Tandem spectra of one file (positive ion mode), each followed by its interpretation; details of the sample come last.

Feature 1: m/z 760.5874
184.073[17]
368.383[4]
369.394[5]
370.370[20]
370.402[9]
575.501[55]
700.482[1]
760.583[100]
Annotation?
Lipid PC 34:1 (C42H82NO8P, [M+H]+); chains and positions are not fixed. Eluted at 314 s.
Peak formulas, by exact mass: m/z 184.073 C5H15NO4P+; m/z 370.370 C23H48NO2+; m/z 575.501 C37H67O4+; m/z 760.583 precursor

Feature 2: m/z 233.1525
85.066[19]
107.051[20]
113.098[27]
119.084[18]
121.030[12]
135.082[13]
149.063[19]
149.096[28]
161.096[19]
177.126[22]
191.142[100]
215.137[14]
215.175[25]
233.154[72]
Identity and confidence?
Ion formula C15H21O2+; adduct and structure open. Eluted at 53 s.
Peak formulas, by exact mass: m/z 85.066 C5H9O+; m/z 135.082 C9H11O+ (loss of C6H10O); m/z 149.096 C10H13O+ (loss of C5H8O); m/z 161.096 C11H13O+ (loss of C4H8O); m/z 177.126 C12H17O+ (loss of C3H4O); m/z 191.142 C13H19O+ (loss of C2H2O); m/z 233.154 precursor

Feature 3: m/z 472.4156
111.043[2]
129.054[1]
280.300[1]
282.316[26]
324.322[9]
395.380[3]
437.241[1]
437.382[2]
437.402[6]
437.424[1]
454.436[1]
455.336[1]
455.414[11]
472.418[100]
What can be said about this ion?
Ion formula C31H54NO2+; adduct and structure open. This ion alone may not settle the call. Eluted at 346 s.
Peak formulas, by exact mass: m/z 282.316 C19H40N+; m/z 472.418 precursor

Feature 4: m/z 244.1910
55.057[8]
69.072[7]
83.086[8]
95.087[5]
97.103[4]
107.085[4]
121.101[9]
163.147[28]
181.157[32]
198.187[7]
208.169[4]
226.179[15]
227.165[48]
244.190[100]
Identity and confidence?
Ion formula C13H26NO3+; adduct and structure open. Class: Fatty Acyls. Eluted at 200 s.
Peak formulas, by exact mass: m/z 83.086 C6H11+; m/z 107.085 C8H11+; m/z 121.101 C9H13+; m/z 163.147 C12H19+ (loss of CH7NO3); m/z 198.187 C12H24NO+ (loss of CH2O2); m/z 208.169 C13H22NO+ (loss of 2 H2O); m/z 226.179 C13H24NO2+ (loss of H2O); m/z 227.165 C13H23O3+ (loss of NH3); m/z 244.190 precursor

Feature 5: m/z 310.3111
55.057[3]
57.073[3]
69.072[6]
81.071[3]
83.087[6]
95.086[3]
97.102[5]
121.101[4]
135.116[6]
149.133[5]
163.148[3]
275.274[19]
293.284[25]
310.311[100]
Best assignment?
Ion formula C20H40NO+; adduct and structure open. Class: Fatty Acyls. Eluted at 218 s.
Peak formulas, by exact mass: m/z 81.071 C6H9+; m/z 83.087 C6H11+; m/z 95.086 C7H11+; m/z 97.102 C7H13+; m/z 121.101 C9H13+; m/z 135.116 C10H15+; m/z 149.133 C11H17+; m/z 163.148 C12H19+; m/z 275.274 C20H35+ (loss of H2O + NH3); m/z 293.284 C20H37O+ (loss of NH3); m/z 310.311 precursor

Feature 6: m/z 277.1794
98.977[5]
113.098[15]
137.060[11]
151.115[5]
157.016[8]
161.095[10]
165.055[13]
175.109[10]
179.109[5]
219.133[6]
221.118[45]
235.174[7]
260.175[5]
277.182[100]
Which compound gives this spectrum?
Ion formula C17H25O3+; adduct and structure open. Eluted at 53 s.
Peak formulas, by exact mass: m/z 137.060 C8H9O2+; m/z 161.095 C11H13O+; m/z 165.055 C9H9O3+; m/z 221.118 C13H17O3+ (loss of C4H8); m/z 277.182 precursor

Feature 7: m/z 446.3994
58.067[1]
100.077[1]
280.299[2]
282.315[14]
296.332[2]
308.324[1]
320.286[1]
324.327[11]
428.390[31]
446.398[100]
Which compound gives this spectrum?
Ion formula C29H52NO2+; adduct and structure open. Eluted at 346 s.
Peak formulas, by exact mass: m/z 280.299 C19H38N+; m/z 282.315 C19H40N+; m/z 296.332 C20H42N+; m/z 324.327 C21H42NO+; m/z 428.390 C29H50NO+ (loss of H2O); m/z 446.398 precursor

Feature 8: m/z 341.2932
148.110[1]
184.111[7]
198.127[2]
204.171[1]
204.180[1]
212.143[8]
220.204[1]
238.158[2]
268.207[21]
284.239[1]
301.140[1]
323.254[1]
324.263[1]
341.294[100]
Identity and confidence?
Likely formula C23H36N2 ([M+H]+, ion C23H37N2+). Eluted at 65 s.
Candidates for C23H36N2 [M+H]+, with the chance of each: CC1(C)CC=C(c2cc(C3CC(C)(C)NC(C)(C)C3)ccc2N)CC1: 0.06; CCCCN=C1C(Nc2c(C(C)C)cccc2C(C)C)=C(C)CC1C: 0.04; none of these: 0.90
Peak formulas, by exact mass: m/z 184.111 C13H14N+; m/z 198.127 C14H16N+; m/z 212.143 C15H18N+; m/z 268.207 C19H26N+ (loss of C4H11N); m/z 284.239 C20H30N+ (loss of C3H7N); m/z 341.294 precursor

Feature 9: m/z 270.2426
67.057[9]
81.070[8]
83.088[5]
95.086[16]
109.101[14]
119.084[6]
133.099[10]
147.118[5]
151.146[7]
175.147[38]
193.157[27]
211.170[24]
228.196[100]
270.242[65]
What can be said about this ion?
Ion formula C16H32NO2+; adduct and structure open. Eluted at 182 s.
Peak formulas, by exact mass: m/z 81.070 C6H9+; m/z 95.086 C7H11+; m/z 109.101 C8H13+; m/z 119.084 C9H11+; m/z 175.147 C13H19+ (loss of C3H13NO2); m/z 193.157 C13H21O+ (loss of C3H11NO); m/z 211.170 C13H23O2+ (loss of C3H9N); m/z 228.196 C13H26NO2+ (loss of C3H6); m/z 270.242 precursor

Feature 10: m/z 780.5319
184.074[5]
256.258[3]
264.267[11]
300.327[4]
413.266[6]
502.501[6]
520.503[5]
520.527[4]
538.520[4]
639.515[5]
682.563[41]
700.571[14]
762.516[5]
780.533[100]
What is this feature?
Ion formula C40H78NO11S+; adduct and structure open. Class: Sphingolipids. Eluted at 304 s.
Peak formulas, by exact mass: m/z 264.267 C18H34N+; m/z 300.327 C19H42NO+; m/z 413.266 C26H37O4+; m/z 502.501 C34H64NO+; m/z 538.520 C34H68NO3+; m/z 639.515 C38H71O7+; m/z 682.563 C40H76NO7+ (loss of H2O4S); m/z 700.571 C40H78NO8+ (loss of SO3); m/z 762.516 C40H76NO10S+ (loss of H2O); m/z 780.533 precursor

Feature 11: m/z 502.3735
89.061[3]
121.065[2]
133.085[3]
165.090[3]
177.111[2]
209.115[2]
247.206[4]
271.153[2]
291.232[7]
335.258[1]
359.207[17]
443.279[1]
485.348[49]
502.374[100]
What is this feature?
Likely formula C27H48O7 ([M+NH4]+, ion C27H52NO7+). Class: Benzene and substituted derivatives. Eluted at 93 s.
Candidates for C27H48O7 [M+NH4]+, with the chance of each: CCCCCCC(C)(C)c1ccc(OCCOCCOCCOCCOCCOCCO)cc1: 0.13; CCCCCCCCCc1ccc(OCCOCCOCCOCCOCCOCCO)cc1: 0.12; none of these: 0.75
Peak formulas, by exact mass: m/z 121.065 C8H9O+; m/z 165.090 C10H13O2+; m/z 247.206 C17H27O+; m/z 359.207 C18H31O7+; m/z 485.348 C27H49O7+ (loss of NH3); m/z 502.374 precursor

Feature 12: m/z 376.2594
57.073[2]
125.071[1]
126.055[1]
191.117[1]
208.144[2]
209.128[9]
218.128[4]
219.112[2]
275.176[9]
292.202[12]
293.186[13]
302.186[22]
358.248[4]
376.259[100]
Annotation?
Ion formula C21H34N3O3+; adduct and structure open. Class: Benzene and substituted derivatives. Eluted at 33 s.
Peak formulas, by exact mass: m/z 125.071 C6H9N2O+; m/z 126.055 C6H8NO2+; m/z 191.117 C11H15N2O+; m/z 208.144 C11H18N3O+; m/z 209.128 C11H17N2O2+; m/z 218.128 C12H16N3O+; m/z 219.112 C12H15N2O2+; m/z 275.176 C16H23N2O2+; m/z 292.202 C16H26N3O2+ (loss of C5H8O); m/z 293.186 C16H25N2O3+ (loss of C5H9N); m/z 302.186 C17H24N3O2+ (loss of C4H10O); m/z 358.248 C21H32N3O2+ (loss of H2O); m/z 376.259 precursor

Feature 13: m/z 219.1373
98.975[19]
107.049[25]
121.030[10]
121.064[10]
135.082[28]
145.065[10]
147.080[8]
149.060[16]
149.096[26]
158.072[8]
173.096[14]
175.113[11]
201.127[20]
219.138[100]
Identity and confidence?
Ion formula C14H19O2+; adduct and structure open. Eluted at 43 s.
Peak formulas, by exact mass: m/z 107.049 C7H7O+; m/z 121.064 C8H9O+ (loss of C6H10O); m/z 135.082 C9H11O+ (loss of C5H8O); m/z 145.065 C10H9O+ (loss of C4H10O); m/z 147.080 C10H11O+ (loss of C4H8O); m/z 149.060 C9H9O2+ (loss of C5H10); m/z 149.096 C10H13O+ (loss of C4H6O); m/z 173.096 C12H13O+ (loss of C2H6O); m/z 175.113 C12H15O+ (loss of C2H4O); m/z 201.127 C14H17O+ (loss of H2O); m/z 219.138 precursor

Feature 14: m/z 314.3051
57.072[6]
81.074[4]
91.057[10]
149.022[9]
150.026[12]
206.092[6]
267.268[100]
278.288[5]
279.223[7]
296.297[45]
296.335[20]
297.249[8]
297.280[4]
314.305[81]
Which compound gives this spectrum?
Likely formula C19H39NO2 ([M+H]+, ion C19H40NO2+). Eluted at 187 s.
Peak formulas, by exact mass: m/z 267.268 C18H35O+ (loss of CH5NO); m/z 296.297 C19H38NO+ (loss of H2O); m/z 314.305 precursor

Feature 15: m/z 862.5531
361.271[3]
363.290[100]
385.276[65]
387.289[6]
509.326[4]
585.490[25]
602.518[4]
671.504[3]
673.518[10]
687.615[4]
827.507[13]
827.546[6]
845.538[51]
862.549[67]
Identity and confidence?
Formula only (level 4): ion C48H81NO10P+; adduct uncertain. Eluted at 296 s.
Peak formulas, by exact mass: m/z 363.290 C23H39O3+; m/z 387.289 C25H39O3+; m/z 585.490 C38H65O4+; m/z 845.538 C48H78O10P+ (loss of NH3)

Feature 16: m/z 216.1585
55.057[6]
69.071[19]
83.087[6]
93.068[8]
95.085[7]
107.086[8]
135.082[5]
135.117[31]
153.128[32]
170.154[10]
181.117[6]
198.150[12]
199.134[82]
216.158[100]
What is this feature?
Ion formula C11H22NO3+; adduct and structure open. Eluted at 151 s.
Peak formulas, by exact mass: m/z 69.071 C5H9+; m/z 83.087 C6H11+; m/z 95.085 C7H11+; m/z 107.086 C8H11+; m/z 135.082 C9H11O+ (loss of C2H11NO2); m/z 135.117 C10H15+ (loss of CH7NO3); m/z 153.128 C10H17O+ (loss of CH5NO2); m/z 170.154 C10H20NO+ (loss of CH2O2); m/z 198.150 C11H20NO2+ (loss of H2O); m/z 199.134 C11H19O3+ (loss of NH3); m/z 216.158 precursor

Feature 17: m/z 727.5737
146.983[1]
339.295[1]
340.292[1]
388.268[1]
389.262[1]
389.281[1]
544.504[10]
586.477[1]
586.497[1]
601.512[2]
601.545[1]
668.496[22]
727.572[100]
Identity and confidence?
Likely formula C39H81N2O6P ([M+Na]+, ion C39H81N2NaO6P+). Class: Sphingolipids. Eluted at 366 s.
Peak formulas, by exact mass: m/z 146.983 C4H4O4P+; m/z 668.496 C36H72NNaO6P+ (loss of C3H9N); m/z 727.572 precursor

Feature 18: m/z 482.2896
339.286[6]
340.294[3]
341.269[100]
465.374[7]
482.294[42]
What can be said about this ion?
Ion formula C22H45NO8P+; adduct and structure open. Class: Glycerophospholipids. Eluted at 103 s.
Peak formulas, by exact mass: m/z 341.269 C20H37O4+

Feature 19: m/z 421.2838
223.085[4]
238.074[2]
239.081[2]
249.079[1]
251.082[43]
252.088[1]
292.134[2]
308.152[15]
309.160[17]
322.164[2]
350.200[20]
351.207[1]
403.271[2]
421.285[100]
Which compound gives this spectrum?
Likely formula C27H36N2O2 ([M+H]+, ion C27H37N2O2+). Class: Anthracenes. Eluted at 290 s.
Candidates for C27H36N2O2 [M+H]+, with the chance of each: CCCCCCCCNc1ccc(NCCCCC)c2c1C(=O)c1ccccc1C2=O (in silico): 0.14; 1-(2-ethylhexylamino)-4-(pentylamino)anthracene-9,10-dione, CCCCCNc1ccc(NCC(CC)CCCC)c2c1C(=O)c1ccccc1C2=O: 0.06; CCCCC(CC)CNc1ccc(NCCC(C)C)c2c1C(=O)c1ccccc1C2=O: 0.04; none of these: 0.76
Peak formulas, by exact mass: m/z 223.085 C14H11N2O+; m/z 251.082 C15H11N2O2+; m/z 309.160 C19H21N2O2+; m/z 421.285 precursor

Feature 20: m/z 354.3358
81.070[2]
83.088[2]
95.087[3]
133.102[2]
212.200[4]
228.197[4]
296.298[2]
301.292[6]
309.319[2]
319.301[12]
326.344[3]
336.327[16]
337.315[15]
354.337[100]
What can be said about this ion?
Ion formula C22H44NO2+; adduct and structure open. Eluted at 154 s.
Peak formulas, by exact mass: m/z 81.070 C6H9+; m/z 95.087 C7H11+; m/z 133.102 C10H13+; m/z 212.200 C13H26NO+; m/z 228.197 C13H26NO2+; m/z 319.301 C22H39O+ (loss of H2O + NH3); m/z 326.344 C21H44NO+ (loss of CO); m/z 336.327 C22H42NO+ (loss of H2O); m/z 354.337 precursor

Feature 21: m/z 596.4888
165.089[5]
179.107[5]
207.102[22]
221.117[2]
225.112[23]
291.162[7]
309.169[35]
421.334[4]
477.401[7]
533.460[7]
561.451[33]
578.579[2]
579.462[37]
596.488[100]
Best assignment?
Best ion formula, uncertain: C35H66NO6+. Eluted at 384 s.
Peak formulas, by exact mass: m/z 179.107 C11H15O2+; m/z 207.102 C12H15O3+; m/z 221.117 C13H17O3+; m/z 225.112 C12H17O4+; m/z 309.169 C17H25O5+; m/z 421.334 C26H45O4+; m/z 533.460 C34H61O4+ (loss of CH5NO2); m/z 561.451 C35H61O5+ (loss of H2O + NH3); m/z 579.462 C35H63O6+ (loss of NH3); m/z 596.488 precursor

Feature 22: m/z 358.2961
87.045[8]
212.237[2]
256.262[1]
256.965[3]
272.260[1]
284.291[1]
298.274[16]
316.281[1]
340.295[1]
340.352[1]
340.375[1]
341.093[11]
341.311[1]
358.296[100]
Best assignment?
Ion formula C20H40NO4+; adduct and structure open. Eluted at 171 s.
Peak formulas, by exact mass: m/z 87.045 C4H7O2+; m/z 212.237 C14H30N+; m/z 256.262 C16H34NO+; m/z 272.260 C16H34NO2+ (loss of C4H6O2); m/z 298.274 C18H36NO2+ (loss of C2H4O2); m/z 358.296 precursor

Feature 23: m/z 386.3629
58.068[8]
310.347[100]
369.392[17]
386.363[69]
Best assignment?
Ion formula C23H48NO3+; adduct and structure open. Eluted at 384 s.
Peak formulas, by exact mass: m/z 310.347 C21H44N+ (loss of C2H4O3); m/z 386.363 precursor

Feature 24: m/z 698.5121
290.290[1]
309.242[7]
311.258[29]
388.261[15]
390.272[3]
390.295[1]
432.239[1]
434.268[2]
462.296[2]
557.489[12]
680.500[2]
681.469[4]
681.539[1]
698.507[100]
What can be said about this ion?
Ion formula C39H73NO7P+; adduct and structure open. Class: Glycerophospholipids. Eluted at 376 s.
Peak formulas, by exact mass: m/z 309.242 C19H33O3+; m/z 311.258 C19H35O3+; m/z 388.261 C20H39NO4P+; m/z 434.268 C21H41NO6P+; m/z 462.296 C23H45NO6P+; m/z 680.500 C39H71NO6P+ (loss of H2O); m/z 698.507 precursor

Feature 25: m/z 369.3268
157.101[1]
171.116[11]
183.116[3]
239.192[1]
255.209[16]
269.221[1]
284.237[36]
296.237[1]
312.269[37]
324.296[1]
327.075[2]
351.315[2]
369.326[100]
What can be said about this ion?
Likely formula C25H40N2 ([M+H]+, ion C25H41N2+). Eluted at 85 s.
Peak formulas, by exact mass: m/z 171.116 C13H15+; m/z 183.116 C14H15+; m/z 255.209 C19H27+; m/z 284.237 C20H30N+ (loss of C5H11N); m/z 312.269 C22H34N+ (loss of C3H7N); m/z 369.326 precursor

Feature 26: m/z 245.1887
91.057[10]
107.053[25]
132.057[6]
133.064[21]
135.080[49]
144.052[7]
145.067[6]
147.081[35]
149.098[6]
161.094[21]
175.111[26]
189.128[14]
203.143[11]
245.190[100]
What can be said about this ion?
Ion formula C17H25O+; adduct and structure open. Eluted at 84 s.
Peak formulas, by exact mass: m/z 133.064 C9H9O+; m/z 135.080 C9H11O+; m/z 147.081 C10H11O+ (loss of C7H14); m/z 175.111 C12H15O+ (loss of C5H10); m/z 189.128 C13H17O+ (loss of C4H8); m/z 203.143 C14H19O+ (loss of C3H6); m/z 245.190 precursor

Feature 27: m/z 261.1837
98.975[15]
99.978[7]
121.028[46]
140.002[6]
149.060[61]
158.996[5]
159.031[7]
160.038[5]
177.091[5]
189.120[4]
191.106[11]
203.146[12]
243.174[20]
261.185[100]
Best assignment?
Ion formula C17H25O2+; adduct and structure open. Eluted at 92 s.
Peak formulas, by exact mass: m/z 121.028 C7H5O2+; m/z 149.060 C9H9O2+; m/z 177.091 C11H13O2+ (loss of C6H12); m/z 191.106 C12H15O2+ (loss of C5H10); m/z 243.174 C17H23O+ (loss of H2O); m/z 261.185 precursor

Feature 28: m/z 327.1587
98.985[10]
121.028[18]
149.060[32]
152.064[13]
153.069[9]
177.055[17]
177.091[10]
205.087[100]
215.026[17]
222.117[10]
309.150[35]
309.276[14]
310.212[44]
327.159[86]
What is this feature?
Likely formula C20H22O4 ([M+H]+, ion C20H23O4+). Class: Organooxygen compounds. Eluted at 51 s.
Candidates for C20H22O4 [M+H]+, with the chance of each: CCOc1ccc(C(=O)CCC(=O)c2ccc(OCC)cc2)cc1 (in silico): 0.22; none of these: 0.78
Peak formulas, by exact mass: m/z 121.028 C7H5O2+; m/z 149.060 C9H9O2+; m/z 153.069 C12H9+; m/z 177.055 C10H9O3+; m/z 177.091 C11H13O2+; m/z 205.087 C12H13O3+; m/z 309.150 C20H21O3+ (loss of H2O); m/z 327.159 precursor

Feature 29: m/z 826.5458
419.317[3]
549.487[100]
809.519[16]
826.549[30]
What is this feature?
phosphatidylinositol; PI 32:1; C41H77O13P; [M+NH4]+. Only the total of carbons and double bonds is known. Eluted at 306 s.
Peak formulas, by exact mass: m/z 549.487 C35H65O4+; m/z 809.519 C41H78O13P+ (loss of NH3); m/z 826.549 precursor

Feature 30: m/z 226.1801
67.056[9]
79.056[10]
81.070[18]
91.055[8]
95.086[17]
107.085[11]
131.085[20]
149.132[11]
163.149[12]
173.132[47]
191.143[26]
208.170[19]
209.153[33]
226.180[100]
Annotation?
Ion formula C13H24NO2+; adduct and structure open. Eluted at 182 s.
Peak formulas, by exact mass: m/z 81.070 C6H9+; m/z 91.055 C7H7+; m/z 95.086 C7H11+; m/z 107.085 C8H11+; m/z 131.085 C10H11+ (loss of C3H13NO2); m/z 149.132 C11H17+ (loss of C2H7NO2); m/z 163.149 C12H19+ (loss of CH5NO2); m/z 173.132 C13H17+ (loss of 2 H2O + NH3); m/z 191.143 C13H19O+ (loss of H2O + NH3); m/z 208.170 C13H22NO+ (loss of H2O); m/z 209.153 C13H21O2+ (loss of NH3); m/z 226.180 precursor

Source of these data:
Sample origin: Mus musculus
Strain: C57BL/6
Time: 24 weeks of age
Material: dorsal root ganglia
Treatment: control diet
Title: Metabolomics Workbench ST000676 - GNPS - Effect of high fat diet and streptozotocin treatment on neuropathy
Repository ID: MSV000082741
